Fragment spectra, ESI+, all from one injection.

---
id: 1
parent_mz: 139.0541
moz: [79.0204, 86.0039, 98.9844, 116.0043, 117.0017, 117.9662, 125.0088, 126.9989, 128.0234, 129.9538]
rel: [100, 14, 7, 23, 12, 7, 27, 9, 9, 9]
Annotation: Unknown. Elutes at 2.4 min.

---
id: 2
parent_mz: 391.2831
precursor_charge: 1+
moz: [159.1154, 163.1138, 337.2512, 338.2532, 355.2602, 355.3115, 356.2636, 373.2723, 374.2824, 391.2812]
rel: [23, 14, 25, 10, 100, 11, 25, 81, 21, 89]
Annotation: Composition C24H39O4+; not identified further. Class: Steroids and steroid derivatives. Elutes at 3.0 min.
Assigned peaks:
  391.2812 C24H39O4+ (precursor)
  373.2723 C24H37O3+ (H2O lost)
  355.2602 C24H35O2+ (2 H2O lost)
  337.2512 C24H33O+ (3 H2O lost)
  159.1154 C12H15+

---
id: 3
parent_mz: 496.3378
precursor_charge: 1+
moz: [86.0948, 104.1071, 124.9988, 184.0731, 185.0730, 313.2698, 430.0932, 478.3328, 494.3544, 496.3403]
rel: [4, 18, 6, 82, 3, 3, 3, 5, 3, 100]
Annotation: Level 3: LPC 16:0 | C24H50NO7P | [M+H]+. Elutes at 4.4 min.
Assigned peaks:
  496.3403 C24H51NO7P+ (precursor)
  184.0731 C5H15NO4P+
  124.9988 C2H6O4P+
  104.1071 C5H14NO+

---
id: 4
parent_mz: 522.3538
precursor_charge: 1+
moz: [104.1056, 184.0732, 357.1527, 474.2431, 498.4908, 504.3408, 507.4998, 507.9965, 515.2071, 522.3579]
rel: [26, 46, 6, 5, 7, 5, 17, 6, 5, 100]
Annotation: Lipid: LPC 18:1 (C26H52NO7P, [M+H]+). The chain is known only by its carbons and double bonds. Elutes at 4.7 min.
Assigned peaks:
  522.3579 C26H53NO7P+ (precursor)
  504.3408 C26H51NO6P+ (H2O lost)
  184.0732 C5H15NO4P+
  104.1056 C5H14NO+

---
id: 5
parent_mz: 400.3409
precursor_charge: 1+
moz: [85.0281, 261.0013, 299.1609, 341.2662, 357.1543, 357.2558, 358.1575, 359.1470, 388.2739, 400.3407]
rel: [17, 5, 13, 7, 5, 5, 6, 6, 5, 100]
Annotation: [M+H]+ of CAR 16:0, C23H45NO4 (rule-based lipid annotation). Elutes at 4.9 min.
Assigned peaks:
  400.3407 C23H46NO4+ (precursor)
  341.2662 C20H37O4+ (C3H9N lost)
  85.0281 C4H5O2+

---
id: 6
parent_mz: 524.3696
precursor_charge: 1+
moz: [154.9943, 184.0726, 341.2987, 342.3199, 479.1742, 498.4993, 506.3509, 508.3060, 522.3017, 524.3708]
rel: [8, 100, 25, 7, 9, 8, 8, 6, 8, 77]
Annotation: Composition C26H55NO7P+; not identified further. Class: Glycerophospholipids. Elutes at 5.5 min.
Assigned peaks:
  524.3708 C26H55NO7P+ (precursor)
  184.0726 C5H15NO4P+

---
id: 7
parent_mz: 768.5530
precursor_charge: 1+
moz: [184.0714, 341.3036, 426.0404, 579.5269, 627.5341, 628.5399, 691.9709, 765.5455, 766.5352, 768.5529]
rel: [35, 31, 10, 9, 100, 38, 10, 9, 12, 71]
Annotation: Composition C43H79NO8P+; not identified further. Class: Glycerophospholipids. Elutes at 6.0 min.
Assigned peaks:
  768.5529 C43H79NO8P+ (precursor)
  627.5341 C41H71O4+
  341.3036 C21H41O3+

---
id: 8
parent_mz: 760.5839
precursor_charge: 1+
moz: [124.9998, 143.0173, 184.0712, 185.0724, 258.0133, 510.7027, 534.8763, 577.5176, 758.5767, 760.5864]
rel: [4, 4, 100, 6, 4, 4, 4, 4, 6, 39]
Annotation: Level 3: PC 34:1 | C42H82NO8P | [M+H]+. Elutes at 6.3 min.
Assigned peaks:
  760.5864 C42H83NO8P+ (precursor)
  577.5176 C37H69O4+

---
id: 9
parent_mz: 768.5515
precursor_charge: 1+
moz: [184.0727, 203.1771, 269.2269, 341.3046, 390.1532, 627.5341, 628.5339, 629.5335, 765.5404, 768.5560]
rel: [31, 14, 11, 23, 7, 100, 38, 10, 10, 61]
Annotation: Composition C43H79NO8P+; not identified further. Class: Glycerophospholipids. Elutes at 6.8 min.
Assigned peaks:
  768.5560 C43H79NO8P+ (precursor)
  627.5341 C41H71O4+
  341.3046 C21H41O3+
  269.2269 C20H29+
  184.0727 C5H15NO4P+

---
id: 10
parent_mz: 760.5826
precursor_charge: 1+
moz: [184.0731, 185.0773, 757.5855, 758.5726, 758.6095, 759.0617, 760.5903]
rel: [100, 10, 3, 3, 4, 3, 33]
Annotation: Lipid: PC 34:1 (C42H82NO8P, [M+H]+). Elutes at 7.0 min.
Assigned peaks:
  760.5903 C42H83NO8P+ (precursor)
  184.0731 C5H15NO4P+

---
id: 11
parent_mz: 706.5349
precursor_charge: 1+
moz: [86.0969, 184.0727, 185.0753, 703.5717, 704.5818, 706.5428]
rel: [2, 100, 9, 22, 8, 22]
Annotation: Fragments are those of a phosphatidylcholine. Mass fits PC 30:0, C38H76NO8P, as [M+H]+. Elutes at 7.1 min.
Assigned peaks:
  706.5428 C38H77NO8P+ (precursor)
  184.0727 C5H15NO4P+

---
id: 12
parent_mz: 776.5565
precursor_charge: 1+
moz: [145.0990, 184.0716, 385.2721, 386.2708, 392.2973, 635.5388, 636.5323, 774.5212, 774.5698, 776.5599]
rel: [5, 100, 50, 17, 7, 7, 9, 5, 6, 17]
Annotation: Composition C45H79NO7P+; not identified further. Class: Glycerophospholipids. Elutes at 7.7 min.
Assigned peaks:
  776.5599 C45H79NO7P+ (precursor)
  635.5388 C43H71O3+
  386.2708 C24H36NO3+
  184.0716 C5H15NO4P+

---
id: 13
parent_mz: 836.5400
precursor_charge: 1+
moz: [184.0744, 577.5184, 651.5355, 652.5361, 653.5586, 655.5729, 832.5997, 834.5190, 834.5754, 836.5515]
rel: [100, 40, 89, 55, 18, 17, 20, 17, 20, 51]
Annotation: Fragments are those of a phosphatidylserine. Mass fits PS 40:6, C46H78NO10P, as [M+H]+. Elutes at 7.8 min.
Assigned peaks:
  836.5515 C46H79NO10P+ (precursor)
  577.5184 C37H69O4+

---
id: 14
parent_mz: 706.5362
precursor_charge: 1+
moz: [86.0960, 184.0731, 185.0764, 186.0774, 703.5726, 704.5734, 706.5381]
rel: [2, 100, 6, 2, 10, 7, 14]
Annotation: Fragments are those of a phosphatidylcholine. Mass fits PC 30:0, C38H76NO8P, as [M+H]+. Elutes at 7.8 min.
Assigned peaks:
  706.5381 C38H77NO8P+ (precursor)
  184.0731 C5H15NO4P+

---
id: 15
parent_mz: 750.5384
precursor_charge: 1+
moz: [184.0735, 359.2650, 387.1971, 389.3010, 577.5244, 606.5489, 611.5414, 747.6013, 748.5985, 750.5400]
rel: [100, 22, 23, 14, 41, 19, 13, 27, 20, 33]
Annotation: Precursor ion composition C43H77NO7P+; no structure assigned. Elutes at 8.0 min.
Assigned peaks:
  750.5400 C43H77NO7P+ (precursor)
  611.5414 C41H71O3+
  389.3010 C25H41O3+
  184.0735 C5H15NO4P+

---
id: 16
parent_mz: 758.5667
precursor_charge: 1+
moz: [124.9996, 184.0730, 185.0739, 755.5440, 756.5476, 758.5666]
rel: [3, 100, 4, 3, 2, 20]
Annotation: [M+H]+ of PC 34:2, C42H80NO8P (rule-based lipid annotation). Only the total of carbons and double bonds is known. Elutes at 8.0 min.
Assigned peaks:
  758.5666 C42H81NO8P+ (precursor)
  184.0730 C5H15NO4P+

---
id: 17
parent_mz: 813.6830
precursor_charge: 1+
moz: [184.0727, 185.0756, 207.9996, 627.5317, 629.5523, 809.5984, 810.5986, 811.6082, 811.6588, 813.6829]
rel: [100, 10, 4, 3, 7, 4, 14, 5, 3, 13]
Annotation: Fragments are those of a sphingomyelin. Mass fits SM 42:2;O2, C47H93N2O6P, as [M+H]+. Elutes at 8.1 min.
Assigned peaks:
  813.6829 C47H94N2O6P+ (precursor)
  184.0727 C5H15NO4P+

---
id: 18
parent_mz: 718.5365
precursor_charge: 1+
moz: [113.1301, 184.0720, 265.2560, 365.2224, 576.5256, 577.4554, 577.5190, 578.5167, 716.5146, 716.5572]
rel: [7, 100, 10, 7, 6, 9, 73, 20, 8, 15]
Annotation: Composition C39H77NO8P+; not identified further. Class: Glycerophospholipids. Elutes at 8.2 min.
Assigned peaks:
  577.5190 C37H69O4+
  577.4554 C32H66O6P+
  365.2224 C21H34O3P+
  184.0720 C5H15NO4P+

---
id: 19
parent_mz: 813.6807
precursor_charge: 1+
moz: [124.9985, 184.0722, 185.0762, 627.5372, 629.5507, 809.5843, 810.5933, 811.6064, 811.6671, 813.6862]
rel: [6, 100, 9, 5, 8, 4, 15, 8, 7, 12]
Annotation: sphingomyelin; SM 42:2;O2; C47H93N2O6P; [M+H]+. Elutes at 8.5 min.
Assigned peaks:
  813.6862 C47H94N2O6P+ (precursor)
  184.0722 C5H15NO4P+

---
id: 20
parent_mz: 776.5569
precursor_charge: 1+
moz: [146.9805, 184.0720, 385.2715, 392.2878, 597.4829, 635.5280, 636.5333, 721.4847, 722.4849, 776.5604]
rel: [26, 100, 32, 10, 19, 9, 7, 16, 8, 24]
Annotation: Composition C45H79NO7P+; not identified further. Class: Glycerophospholipids. Elutes at 8.8 min.
Assigned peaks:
  776.5604 C45H79NO7P+ (precursor)
  184.0720 C5H15NO4P+

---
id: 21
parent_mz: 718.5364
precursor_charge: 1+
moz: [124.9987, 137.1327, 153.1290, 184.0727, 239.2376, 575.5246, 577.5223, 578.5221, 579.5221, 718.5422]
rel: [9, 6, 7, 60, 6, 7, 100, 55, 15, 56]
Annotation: Composition C39H77NO8P+; not identified further. Class: Glycerophospholipids. Elutes at 8.9 min.
Assigned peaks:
  718.5422 C39H77NO8P+ (precursor)
  578.5221 C33H73NO4P+
  577.5223 C37H69O4+
  239.2376 C16H31O+
  184.0727 C5H15NO4P+
  137.1327 C10H17+
  124.9987 C2H6O4P+

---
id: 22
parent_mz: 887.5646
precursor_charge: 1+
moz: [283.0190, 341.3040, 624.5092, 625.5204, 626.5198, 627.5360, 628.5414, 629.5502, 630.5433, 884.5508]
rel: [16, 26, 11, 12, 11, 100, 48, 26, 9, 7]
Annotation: Ion C47H84O13P+, likely [M+H]+ of C47H83O13P; structure open. Elutes at 9.1 min.
Assigned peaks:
  629.5502 C41H73O4+
  627.5360 C41H71O4+
  341.3040 C21H41O3+
  283.0190 C8H12O9P+

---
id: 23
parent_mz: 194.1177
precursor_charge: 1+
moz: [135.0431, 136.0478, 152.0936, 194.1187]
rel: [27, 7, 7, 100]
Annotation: Composition C11H16NO2+; not identified further. Elutes at 9.2 min.
Assigned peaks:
  194.1187 C11H16NO2+ (precursor)
  135.0431 C8H7O2+ (C3H9N lost)

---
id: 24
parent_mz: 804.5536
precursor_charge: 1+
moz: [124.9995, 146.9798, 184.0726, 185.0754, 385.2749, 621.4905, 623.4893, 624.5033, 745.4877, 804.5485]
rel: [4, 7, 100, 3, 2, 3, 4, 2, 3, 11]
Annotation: [M+H]+ of PC 38:7, C46H78NO8P. Elutes at 9.2 min.
Assigned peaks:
  804.5485 C46H79NO8P+ (precursor)
  184.0726 C5H15NO4P+

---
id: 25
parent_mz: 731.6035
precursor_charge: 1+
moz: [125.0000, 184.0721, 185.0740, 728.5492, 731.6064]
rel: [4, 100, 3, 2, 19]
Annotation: Fragments are those of a sphingomyelin. Mass fits SM 36:1;O2, C41H83N2O6P, as [M+H]+. Elutes at 9.3 min.
Assigned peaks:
  731.6064 C41H84N2O6P+ (precursor)
  184.0721 C5H15NO4P+
  125.0000 C2H6O4P+

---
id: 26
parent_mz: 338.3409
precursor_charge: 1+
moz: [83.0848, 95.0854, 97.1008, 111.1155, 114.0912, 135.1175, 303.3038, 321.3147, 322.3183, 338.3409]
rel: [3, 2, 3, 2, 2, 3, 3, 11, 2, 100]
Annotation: Ion C22H44NO+, likely [M+H]+ of C22H43NO; structure open. Elutes at 9.4 min.
Assigned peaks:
  338.3409 C22H44NO+ (precursor)
  321.3147 C22H41O+ (NH3 lost)
  303.3038 C22H39+ (H2O + NH3 lost)
  135.1175 C10H15+
  114.0912 C6H12NO+
  111.1155 C8H15+
  97.1008 C7H13+
  95.0854 C7H11+
  83.0848 C6H11+

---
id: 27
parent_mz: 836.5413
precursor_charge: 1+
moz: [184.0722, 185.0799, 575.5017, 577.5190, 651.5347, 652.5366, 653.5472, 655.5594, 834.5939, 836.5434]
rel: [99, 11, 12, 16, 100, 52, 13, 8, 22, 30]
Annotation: Ion C46H79NO10P+, likely [M+H]+ of C46H78NO10P; structure open. Class: Glycerophospholipids. Elutes at 9.6 min.
Assigned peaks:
  836.5434 C46H79NO10P+ (precursor)
  653.5472 C43H73O4+
  577.5190 C37H69O4+
  575.5017 C37H67O4+
  185.0799 C9H13O4+
  184.0722 C5H15NO4P+

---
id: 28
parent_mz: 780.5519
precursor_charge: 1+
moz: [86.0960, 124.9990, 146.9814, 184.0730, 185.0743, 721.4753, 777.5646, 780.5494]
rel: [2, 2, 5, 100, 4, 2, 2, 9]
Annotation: Ion C44H79NO8P+, likely [M+H]+ of C44H78NO8P; structure open. Class: Glycerophospholipids. Elutes at 9.6 min.
Assigned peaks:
  780.5494 C44H79NO8P+ (precursor)
  184.0730 C5H15NO4P+

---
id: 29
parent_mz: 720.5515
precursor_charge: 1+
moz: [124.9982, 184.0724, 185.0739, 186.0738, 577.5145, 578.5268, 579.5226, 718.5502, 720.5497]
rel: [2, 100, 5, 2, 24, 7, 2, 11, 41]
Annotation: Lipid: PC 31:0 (C39H78NO8P, [M+H]+). Elutes at 9.8 min.
Assigned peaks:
  720.5497 C39H79NO8P+ (precursor)
  578.5268 C33H73NO4P+
  577.5145 C37H69O4+
  184.0724 C5H15NO4P+

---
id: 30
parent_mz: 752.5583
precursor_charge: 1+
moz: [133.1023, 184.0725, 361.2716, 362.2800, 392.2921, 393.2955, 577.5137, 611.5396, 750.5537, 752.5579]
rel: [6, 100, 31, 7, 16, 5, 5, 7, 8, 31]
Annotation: Composition C43H79NO7P+; not identified further. Class: Glycerophospholipids. Elutes at 9.8 min.
Assigned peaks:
  611.5396 C41H71O3+
  362.2800 C19H41NO3P+
  361.2716 C23H37O3+
  184.0725 C5H15NO4P+

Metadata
Sample origin: Mus musculus
Instrument: maXis
Study: CalTech murine model autism study
Accession: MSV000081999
